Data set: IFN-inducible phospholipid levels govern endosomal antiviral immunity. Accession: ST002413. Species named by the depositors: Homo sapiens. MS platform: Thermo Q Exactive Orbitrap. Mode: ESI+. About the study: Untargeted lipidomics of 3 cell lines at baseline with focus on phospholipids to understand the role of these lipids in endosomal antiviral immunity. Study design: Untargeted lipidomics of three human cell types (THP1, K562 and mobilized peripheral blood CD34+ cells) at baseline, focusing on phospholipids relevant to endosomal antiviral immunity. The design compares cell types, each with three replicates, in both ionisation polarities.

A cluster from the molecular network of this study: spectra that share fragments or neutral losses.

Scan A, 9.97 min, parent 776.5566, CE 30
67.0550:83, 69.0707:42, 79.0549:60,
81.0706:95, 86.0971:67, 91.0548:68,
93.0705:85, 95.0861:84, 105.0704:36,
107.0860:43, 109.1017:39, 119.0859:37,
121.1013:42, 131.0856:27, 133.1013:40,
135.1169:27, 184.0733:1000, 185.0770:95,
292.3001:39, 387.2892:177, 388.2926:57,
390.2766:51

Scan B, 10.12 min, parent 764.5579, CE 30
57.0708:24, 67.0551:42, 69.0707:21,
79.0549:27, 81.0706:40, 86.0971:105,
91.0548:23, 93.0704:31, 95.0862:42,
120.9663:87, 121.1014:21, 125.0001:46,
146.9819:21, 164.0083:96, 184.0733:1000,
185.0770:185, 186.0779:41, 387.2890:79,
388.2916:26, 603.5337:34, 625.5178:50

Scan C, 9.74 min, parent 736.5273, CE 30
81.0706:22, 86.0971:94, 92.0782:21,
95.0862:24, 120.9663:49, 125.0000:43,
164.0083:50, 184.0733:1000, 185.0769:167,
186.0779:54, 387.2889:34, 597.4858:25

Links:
B = C +C2H4 (28.0306)
A = B +C (11.9987)

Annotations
B: Fragments: 625.5178 C34H74O7P+, 184.0733 C5H15NO4P+, 125.0001 C2H6O4P+, 86.0971 C5H12N+. Likely formula C44H78NO7P ([M+H]+, ion C44H79NO7P+). Likely class: Glycerophospholipids. (p = 0.91)
C: Fragment formulas: 184.0733 C5H15NO4P+, 125.0000 C2H6O4P+, 86.0971 C5H12N+. Lipid: PC O-34:6 (C42H74NO7P, [M+H]+). Only the total of carbons and double bonds is known.
A: Peaks explained: 387.2892 C25H39O3+, 184.0733 C5H15NO4P+, 93.0705 C7H9+, 81.0706 C6H9+. Ion formula C45H79NO7P+; adduct and structure open. Likely class: Glycerophospholipids. (p = 0.98)
